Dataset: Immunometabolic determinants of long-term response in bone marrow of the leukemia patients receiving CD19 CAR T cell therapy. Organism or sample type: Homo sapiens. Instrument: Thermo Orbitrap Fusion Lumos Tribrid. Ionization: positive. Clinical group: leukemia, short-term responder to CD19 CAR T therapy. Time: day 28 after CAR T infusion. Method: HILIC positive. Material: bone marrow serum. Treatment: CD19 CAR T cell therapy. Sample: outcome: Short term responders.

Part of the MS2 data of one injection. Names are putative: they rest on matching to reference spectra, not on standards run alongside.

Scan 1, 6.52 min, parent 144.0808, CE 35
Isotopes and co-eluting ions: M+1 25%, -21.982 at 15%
44.0493: 6 = C2H6N+
58.0649: 8
74.0597: 7
77.0382: 14 = C6H5+
84.0805: 31
85.0882: 7
91.0539: 5 = C7H7+
95.0488: 21
102.0546: 7
103.0538: 100 = C8H7+
105.0443: 4
115.0538: 5 = C9H7+
117.0694: 9 = C9H9+
144.0803: 30 = C10H10N+ precursor
-> Composition C10H10N+; not identified further. Possibly formed in the source.

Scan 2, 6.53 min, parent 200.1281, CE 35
43.0177: 12 = C2H3O+
57.0333: 13 = C3H5O+
57.9346: 8
67.0539: 100 = C5H7+
70.0649: 17 = C4H8N+
71.0488: 19 = C4H7O+
73.9559: 13
88.0754: 14 = C4H10NO+
95.0488: 48 = C6H7O+
112.0753: 11 = C6H10NO+
113.0597: 8 = C6H9O2+
114.9825: 8
117.0570: 9
123.0425: 8
140.1065: 65 = C8H14NO+
182.1172: 14 = C10H16NO2+
184.8158: 8
200.1272: 39 = C10H18NO3+ precursor
-> Ion C10H18NO3+, likely [M+H]+ of C10H17NO3; structure open.
Structure candidates for C10H17NO3 [M+H]+, most likely first: 2-(1-morpholin-4-ylcyclobutyl)acetic acid, O=C(O)CC1(N2CCOCC2)CCC1: 0.33; something else: 0.67

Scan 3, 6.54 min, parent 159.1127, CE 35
42.0336: 23 = C2H4N+
55.0540: 33 = C4H7+
59.0489: 5 = C3H7O+
72.0804: 100 = C4H10N+
113.1068: 15 = C6H13N2+
115.0538: 8
117.0568: 12
130.0646: 8
132.0802: 21
159.1122: 9 = C7H15N2O2+ precursor
-> Ion C7H15N2O2+, likely [M+H]+ of C7H14N2O2; structure open. Likely class: Carboxylic acids and derivatives.
Structure candidates for C7H14N2O2 [M+H]+, most likely first: CC(N)=NC(C(=O)O)C(C)C (in silico): 0.20; something else: 0.80

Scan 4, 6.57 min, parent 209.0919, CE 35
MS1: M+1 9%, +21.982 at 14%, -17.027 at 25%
43.0176: 5 = C2H3O+
46.0285: 4 = CH4NO+
74.0233: 29 = C2H4NO2+
91.0538: 9 = C7H7+
92.0491: 5 = C6H6N+
94.0647: 100 = C6H8N+
99.0072: 9 = C4H3O3+
104.0490: 6 = C7H6N+
118.0646: 28 = C8H8N+
120.0438: 24 = C7H6NO+
121.0836: 6
122.0870: 15
132.0438: 6 = C8H6NO+
136.0751: 14 = C8H10NO+
146.0595: 26 = C9H8NO+
150.0545: 6 = C8H8NO2+
174.0543: 4 = C10H8NO2+
192.0649: 7 = C10H10NO3+
-> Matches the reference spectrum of Kynurenine. Formula C10H12N2O3, ion [M+H]+, structure Nc1ccccc1C(=O)CC(N)C(=O)O. (Organic oxygen compounds / Organooxygen compounds)

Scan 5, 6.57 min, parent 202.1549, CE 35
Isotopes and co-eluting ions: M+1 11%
58.0648: 8 = C3H8N+
70.0648: 6 = C4H8N+
71.0600: 8 = C3H7N2+
84.0804: 6 = C5H10N+
144.1014: 100 = C7H14NO2+
-> Ion C9H20N3O2+, likely [M+H]+ of C9H19N3O2; structure open.

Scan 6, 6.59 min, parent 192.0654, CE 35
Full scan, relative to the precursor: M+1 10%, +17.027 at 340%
71.0124: 5 = C3H3O2+
91.0538: 24 = C7H7+
92.0490: 5 = C6H6N+
94.0647: 66 = C6H8N+
95.0488: 5 = C6H7O+
99.0073: 29 = C4H3O3+
104.0490: 44 = C7H6N+
118.0647: 20 = C8H8N+
120.0440: 7 = C7H6NO+
128.0490: 7 = C9H6N+
132.0438: 23 = C8H6NO+
146.0595: 100 = C9H8NO+
150.0542: 10 = C8H8NO2+
174.0544: 12 = C10H8NO2+
192.0647: 5 = C10H10NO3+ precursor
-> Ion C10H10NO3+, likely [M+H]+ of C10H9NO3; structure open.

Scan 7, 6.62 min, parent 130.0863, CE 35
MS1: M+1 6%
84.0804: 100 = C5H10N+
130.0858: 6 = C6H12NO2+ precursor
-> Ion C6H12NO2+, likely [M+H]+ of C6H11NO2; structure open. Likely class: Carboxylic acids and derivatives.
Structure candidates for C6H11NO2 [M+H]+, most likely first: Pipecolic acid, O=C(O)C1CCCCN1: 0.18; cycloleucine, NC1(C(=O)O)CCCC1: 0.04; N-Methyl-L-proline, CN1CCCC1C(=O)O: 0.04; something else: 0.74

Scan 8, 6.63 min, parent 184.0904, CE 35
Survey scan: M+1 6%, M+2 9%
40.9611: 9
44.0493: 4 = C2H6N+
67.0541: 4 = C5H7+
80.0491: 41 = C5H6N+
81.0570: 5
94.0648: 38 = C6H8N+
109.0757: 9 = C6H9N2+
110.0834: 14
114.0245: 5
126.0368: 15 = C6H8NS+
127.0318: 13 = C5H7N2S+
128.0401: 9
137.0163: 50
138.0242: 39 = C6H6N2S+•
140.0399: 7
154.0434: 10 = C6H8N3S+
169.0662: 100 = C7H11N3S+•
184.0897: 60 = C8H14N3S+ precursor
-> Ion C8H14N3S+, likely [M+H]+ of C8H13N3S; structure open.

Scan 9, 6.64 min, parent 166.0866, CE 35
58.0648: 6
79.0538: 6 = C6H7+
91.0538: 4 = C7H7+ benzyl/tropylium
93.0695: 7 = C7H9+
103.0538: 27 = C8H7+
120.0803: 100 = C8H10N+ phenylalanine immonium
166.0834: 17
-> [M+H]+ of Phenylalanine (C9H11NO2); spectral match. NC(Cc1ccccc1)C(=O)O. Belongs to Carboxylic acids and derivatives.

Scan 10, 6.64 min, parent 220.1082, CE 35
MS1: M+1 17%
43.9573: 6
57.0333: 8 = C3H5O+
60.0805: 13 = C3H10N+
72.0441: 9 = C3H6NO+
85.0281: 100 = C4H5O2+
86.0314: 55
87.0323: 51
130.0646: 63 = C9H8N+
136.1116: 17 = C9H14N+
145.0755: 11 = C9H9N2+
156.8091: 8
157.0754: 70 = C10H9N2+
174.1021: 9 = C10H12N3+
177.1380: 17
185.0705: 20 = C11H9N2O+
197.0735: 8
203.0804: 22 = C11H11N2O2+
220.1069: 14 = C11H14N3O2+ precursor
-> Ion C11H14N3O2+, likely [M+H]+ of C11H13N3O2; structure open.
Structure candidates for C11H13N3O2 [M+H]+, most likely first: 4-amino-tryptophan, Nc1cccc2[nH]cc(CC(N)C(=O)O)c12: 0.07; NC(=O)C1CC2(O)c3ccccc3NC2N1: 0.04; O=C(O)C1NNC2c3cccnc3CCC12: 0.04; something else: 0.85

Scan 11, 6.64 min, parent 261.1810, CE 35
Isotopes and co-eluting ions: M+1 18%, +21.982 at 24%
118.0858: 33 = C5H12NO2+
144.1015: 100 = C7H14NO2+
-> Composition C12H25N2O4+; not identified further.

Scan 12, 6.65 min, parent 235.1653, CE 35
58.0649: 5 = C3H8N+
86.0961: 100 = C5H12N+
118.0858: 33 = C5H12NO2+
-> Composition C10H23N2O4+; not identified further. Likely class: Carboxylic acids and derivatives.
Structure candidates for C5H11NO2 [2M+H]+, most likely first: VALINE, CC(C)C(N)C(=O)O: 0.07; Norvaline, CCCC(N)C(=O)O: 0.04; something else: 0.89

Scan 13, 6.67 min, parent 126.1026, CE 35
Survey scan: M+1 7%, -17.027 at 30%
41.0384: 14 = C3H5+
42.0336: 5 = C2H4N+
67.0413: 10
68.0492: 37 = C4H6N+
82.0648: 8 = C5H8N+
97.0756: 9 = C5H9N2+
109.0756: 100 = C6H9N2+
126.1021: 16 = C6H12N3+ precursor
-> Ion C6H12N3+, likely [M+H]+ of C6H11N3; structure open. Likely class: Organonitrogen compounds.

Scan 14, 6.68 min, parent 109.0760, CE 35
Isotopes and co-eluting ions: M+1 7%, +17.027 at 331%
41.0384: 30 = C3H5+
42.0336: 18 = C2H4N+
54.0336: 3 = C3H4N+
55.0540: 5 = C4H7+
65.0383: 3 = C5H5+
67.0413: 27
67.0540: 4 = C5H7+
68.0492: 54 = C4H6N+
80.0492: 4 = C5H6N+
81.0569: 5
82.0647: 11 = C5H8N+
94.0522: 3
109.0756: 100 = C6H9N2+ precursor
-> Composition C6H9N2+; not identified further. Possibly formed in the source.

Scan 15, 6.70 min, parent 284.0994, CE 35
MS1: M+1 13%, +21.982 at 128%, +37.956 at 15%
135.0298: 4 = C5H3N4O+
152.0562: 100 = C5H6N5O+
-> Ion C10H14N5O5+, likely [M+H]+ of C10H13N5O5; structure open. Likely class: Purine nucleosides.
Structure candidates for C10H13N5O5 [M+H]+, most likely first: Guanosine, Nc1nc2c(ncn2C2OC(CO)C(O)C2O)c(=O)[nH]1: 0.22; something else: 0.78

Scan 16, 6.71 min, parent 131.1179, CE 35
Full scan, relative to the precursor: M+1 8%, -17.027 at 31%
43.0177: 13 = C2H3O+
55.0540: 10 = C4H7+
60.0441: 7 = C2H6NO+
72.0441: 5 = C3H6NO+
72.0805: 100 = C4H10N+
84.0804: 5
85.0838: 23
114.0910: 45 = C6H12NO+
131.1174: 6 = C6H15N2O+ precursor
-> Putatively N-acetylputrescine (C6H14N2O, [M+H]+): CC(O)=NCCCCN Stereochemistry is not determined. Belongs to Carboximidic acids and derivatives.

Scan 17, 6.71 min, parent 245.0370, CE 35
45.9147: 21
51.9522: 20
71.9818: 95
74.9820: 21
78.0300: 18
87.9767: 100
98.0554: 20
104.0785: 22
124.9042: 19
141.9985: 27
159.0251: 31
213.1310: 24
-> Unknown.

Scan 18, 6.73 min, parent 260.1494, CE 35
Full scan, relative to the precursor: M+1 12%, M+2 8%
60.0805: 14 = C3H10N+
71.0488: 10 = C4H7O+
85.0281: 100 = C4H5O2+
99.0437: 66 = C5H7O2+
144.1017: 4 = C7H14NO2+
260.1484: 10 = C12H22NO5+ precursor
-> [M+H]+ of CAR 5:1;O, C12H21NO5 (rule-based lipid annotation).

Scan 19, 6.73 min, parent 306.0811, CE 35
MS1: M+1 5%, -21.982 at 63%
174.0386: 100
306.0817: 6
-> Ion C10H13N5NaO5+, likely [M+Na]+ of C10H13N5O5; structure open. Likely class: Purine nucleosides. Another ion of the same compound would help confirm this.

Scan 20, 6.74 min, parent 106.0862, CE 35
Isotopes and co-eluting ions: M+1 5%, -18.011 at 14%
41.0384: 5 = C3H5+
42.0337: 43 = C2H4N+
44.0493: 56 = C2H6N+
45.0333: 58 = C2H5O+
70.0649: 100 = C4H8N+
88.0754: 85 = C4H10NO+
106.0859: 52 = C4H12NO2+ precursor
-> Putatively Diethanolamine (C4H11NO2, [M+H]+): OCCNCCO. (Organic nitrogen compounds > Organonitrogen compounds)

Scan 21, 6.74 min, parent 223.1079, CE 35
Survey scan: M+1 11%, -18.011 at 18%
42.0337: 24 = C2H4N+
45.0333: 12 = C2H5O+
56.9645: 11
59.0601: 66 = C2H7N2+
73.0281: 18 = C3H5O2+
91.0539: 90 = C7H7+
95.0488: 54 = C6H7O+
98.9750: 54
99.0550: 20 = C4H7N2O+
99.9782: 11
107.0488: 21 = C7H7O+
116.9856: 15
119.0488: 74 = C8H7O+
123.0437: 76 = C7H7O2+
136.0753: 100 = C8H10NO+
147.0436: 14 = C9H7O2+
165.0542: 28 = C9H9O3+
223.1074: 27 = C11H15N2O3+ precursor
-> Ion C11H15N2O3+, likely [M+H]+ of C11H14N2O3; structure open. Likely class: Carboxylic acids and derivatives.
Structure candidates for C11H14N2O3 [M+H]+, most likely first: CC(N)=NC(Cc1ccc(O)cc1)C(=O)O (in silico): 0.18; something else: 0.82

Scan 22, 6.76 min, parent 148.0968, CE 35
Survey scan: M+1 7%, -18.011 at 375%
44.0493: 4 = C2H6N+
56.0492: 100 = C3H6N+
58.0649: 82 = C3H8N+
59.0489: 8 = C3H7O+
74.0234: 30 = C2H4NO2+
74.0597: 26 = C3H8NO+
84.0441: 9 = C4H6NO+
102.0545: 38 = C4H8NO2+
102.0910: 28 = C5H12NO+
148.0964: 4 = C6H14NO3+ precursor
-> Composition C6H14NO3+; not identified further. Likely class: Carboxylic acids and derivatives.

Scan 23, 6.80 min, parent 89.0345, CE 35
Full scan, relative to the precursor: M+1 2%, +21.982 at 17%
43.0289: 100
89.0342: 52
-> Ion C2H5N2O2+, likely [M+H]+ of C2H4N2O2; structure open. Likely class: Carboxylic acids and derivatives.

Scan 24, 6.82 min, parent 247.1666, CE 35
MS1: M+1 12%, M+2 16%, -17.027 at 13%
70.0649: 8 = C4H8N+
118.0859: 35
124.0866: 100 = C6H10N3+
130.0971: 8
-> Composition C12H19N6+; not identified further.

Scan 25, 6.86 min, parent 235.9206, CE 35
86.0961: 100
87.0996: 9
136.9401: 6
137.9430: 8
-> No annotation.

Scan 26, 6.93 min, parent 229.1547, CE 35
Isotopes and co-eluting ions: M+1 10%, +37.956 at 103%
58.0649: 17 = C3H8N+
60.0805: 17 = C3H10N+
70.0648: 100 = C4H8N+
96.0804: 5 = C6H10N+
114.0546: 8 = C5H8NO2+
142.0859: 38 = C7H12NO2+
229.1545: 31 = C11H21N2O3+ precursor
-> Composition C11H21N2O3+; not identified further. Likely class: Carboxylic acids and derivatives.
Structure candidates for C11H20N2O3 [M]+, most likely first: Tmap, CC(C(=O)N1CCCC1C(=O)[O-])[N+](C)(C)C: 0.30; something else: 0.70

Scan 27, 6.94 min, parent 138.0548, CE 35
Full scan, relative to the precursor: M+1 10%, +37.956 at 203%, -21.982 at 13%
40.9611: 19
42.0644: 5
42.9352: 5
53.0384: 11 = C4H5+
65.0385: 13 = C5H5+
67.0540: 6 = C5H7+
78.0335: 8 = C5H4N+
92.0491: 25 = C6H6N+
93.0571: 12 = C6H7N+•
94.0647: 72 = C6H8N+
96.0440: 19 = C5H6NO+
110.0597: 45 = C6H8NO+
111.8528: 5
112.8939: 6
138.0545: 100 = C7H8NO2+ precursor
-> Composition C7H8NO2+; not identified further. Likely class: Pyridines and derivatives.

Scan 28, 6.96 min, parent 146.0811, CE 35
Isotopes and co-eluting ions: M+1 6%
41.0384: 4 = C3H5+
42.0336: 9 = C2H4N+
53.0384: 13 = C4H5+
55.0540: 17 = C4H7+
71.0489: 6 = C4H7O+
72.0805: 6 = C4H10N+
82.0648: 44 = C5H8N+
100.0753: 100 = C5H10NO+
146.0807: 14 = C6H12NO3+ precursor
-> Ion C6H12NO3+, likely [M+H]+ of C6H11NO3; structure open. Likely class: Carboxylic acids and derivatives.
Structure candidates for C6H11NO3 [M+H]+, most likely first: CN1CC(O)CC1C(=O)O: 0.30; O=C(O)C1CCC(O)CN1: 0.09; something else: 0.61

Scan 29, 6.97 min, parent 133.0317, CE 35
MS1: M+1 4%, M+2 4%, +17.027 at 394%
41.0383: 5 = C3H5+
44.9791: 44 = CHS+
45.0333: 5 = C2H5O+
46.9947: 5 = CH3S+
53.0383: 10 = C4H5+
57.0332: 6 = C3H5O+
58.9947: 14 = C2H3S+
61.0104: 100 = C2H5S+
72.0025: 10
75.0259: 4 = C3H7S+
77.0052: 5 = C2H5OS+
85.0103: 8 = C4H5S+
85.0280: 9 = C4H5O2+
87.0259: 69 = C4H7S+
87.0996: 4
133.0312: 12 = C5H9O2S+ precursor
-> Composition C5H9O2S+; not identified further.
